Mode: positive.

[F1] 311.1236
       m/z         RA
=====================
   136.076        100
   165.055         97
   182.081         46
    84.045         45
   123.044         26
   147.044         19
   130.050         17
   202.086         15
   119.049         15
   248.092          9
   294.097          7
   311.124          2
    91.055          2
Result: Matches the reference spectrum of Glutamyltyrosine. Formula C14H18N2O6, ion [M+H]+, structure NC(CCC(=O)NC(Cc1ccc(O)cc1)C(=O)O)C(=O)O. Eluted at 61 s.
Annotated peaks: m/z 84.045 C4H6NO+; m/z 91.055 C7H7+ benzyl/tropylium; m/z 119.049 C8H7O+; m/z 123.044 C7H7O2+; m/z 130.050 C5H8NO3+ (piece *C(=O)CCC(N)C(=O)O); m/z 136.076 C8H10NO+ tyrosine immonium; m/z 147.044 C9H7O2+; m/z 165.055 C9H9O3+ (piece *C(Cc1ccc(O)cc1)C(=O)O); m/z 182.081 C9H12NO3+ (piece *NC(Cc1ccc(O)cc1)C(=O)O); m/z 202.086 C12H12NO2+; m/z 248.092 C13H14NO4+ (CH5NO2 lost); m/z 294.097 C14H16NO6+ (NH3 lost); m/z 311.124 C14H19N2O6+ precursor

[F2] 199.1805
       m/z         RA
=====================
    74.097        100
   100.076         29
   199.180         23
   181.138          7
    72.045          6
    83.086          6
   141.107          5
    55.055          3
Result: Ion C11H23N2O+, likely [M+H]+ of C11H22N2O; structure open. Eluted at 65 s.
Annotated peaks: m/z 72.045 C3H6NO+; m/z 74.097 C4H12N+; m/z 83.086 C6H11+; m/z 100.076 C5H10NO+ (C6H13N lost); m/z 199.180 C11H23N2O+ precursor
Possible structures for C11H22N2O [M+H]+ (probability): 3-cyclohexyl-1,1-diethylurea, CCN(CC)C(=O)NC1CCCCC1: 0.20; something else: 0.80

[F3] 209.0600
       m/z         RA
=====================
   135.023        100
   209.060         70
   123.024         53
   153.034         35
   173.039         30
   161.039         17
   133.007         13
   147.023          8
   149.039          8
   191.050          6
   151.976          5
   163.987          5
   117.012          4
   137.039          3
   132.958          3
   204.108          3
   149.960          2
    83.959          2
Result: The ion is best explained as C14H9O2+. Eluted at 64 s.

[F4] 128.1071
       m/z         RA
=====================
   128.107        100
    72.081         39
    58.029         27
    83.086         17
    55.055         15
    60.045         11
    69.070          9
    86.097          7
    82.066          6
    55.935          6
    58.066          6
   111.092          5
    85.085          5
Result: The ion is C7H14NO+. Eluted at 63 s.
Annotated peaks: m/z 55.055 C4H7+ (C3H7NO lost); m/z 58.029 C2H4NO+ (C5H10 lost); m/z 58.066 C3H8N+ (C4H6O lost); m/z 60.045 C2H6NO+ (C5H8 lost); m/z 69.070 C5H9+ (C2H5NO lost); m/z 72.081 C4H10N+ (C3H4O lost); m/z 82.066 C5H8N+ (C2H6O lost); m/z 83.086 C6H11+ (CH3NO lost); m/z 86.097 C5H12N+ (C2H2O lost); m/z 128.107 C7H14NO+ precursor

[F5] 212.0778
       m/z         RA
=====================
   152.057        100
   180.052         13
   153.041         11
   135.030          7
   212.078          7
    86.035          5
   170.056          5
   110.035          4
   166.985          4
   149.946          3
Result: Ion C7H10N5O3+, likely [M+H]+ of C7H9N5O3; structure open. Eluted at 59 s.
Annotated peaks: m/z 110.035 C4H4N3O+; m/z 135.030 C5H3N4O+ (C2H7NO2 lost); m/z 152.057 C5H6N5O+ (C2H4O2 lost); m/z 153.041 C5H5N4O2+ (C2H5NO lost); m/z 170.056 C6H8N3O3+ (CH2N2 lost); m/z 180.052 C6H6N5O2+ (CH4O lost); m/z 212.078 C7H10N5O3+ precursor

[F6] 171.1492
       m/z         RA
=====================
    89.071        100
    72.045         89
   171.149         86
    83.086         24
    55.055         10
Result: Ion C9H19N2O+, likely [M+H]+ of C9H18N2O; structure open. Eluted at 60 s.
Annotated peaks: m/z 55.055 C4H7+; m/z 72.045 C3H6NO+ (C6H13N lost); m/z 83.086 C6H11+ (C3H8N2O lost); m/z 89.071 C3H9N2O+ (C6H10 lost); m/z 171.149 C9H19N2O+ precursor
Possible structures for C9H18N2O [M+H]+ (probability): 3-Cyclohexyl-1,1-dimethylurea, CN(C)C(=O)NC1CCCCC1: 0.28; something else: 0.72

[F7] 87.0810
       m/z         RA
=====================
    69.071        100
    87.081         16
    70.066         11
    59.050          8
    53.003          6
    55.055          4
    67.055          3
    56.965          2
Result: Unassigned. Eluted at 60 s.

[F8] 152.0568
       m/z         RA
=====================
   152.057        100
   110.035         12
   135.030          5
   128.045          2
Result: The ion is C5H6N5O+. Eluted at 60 s.
Annotated peaks: m/z 110.035 C4H4N3O+ (CH2N2 lost); m/z 135.030 C5H3N4O+ (NH3 lost); m/z 152.057 C5H6N5O+ precursor

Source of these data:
Organism or sample type: Synechococcus elongatus
Mass spectrometer: Q Exactive HF
Preparation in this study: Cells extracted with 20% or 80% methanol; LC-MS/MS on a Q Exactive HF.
Strain: PCC 7942
Genotype: cutA deletion
Extract: 20% methanol
Data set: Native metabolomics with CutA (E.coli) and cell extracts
Keywords: Native metabolomics, CutA
Repository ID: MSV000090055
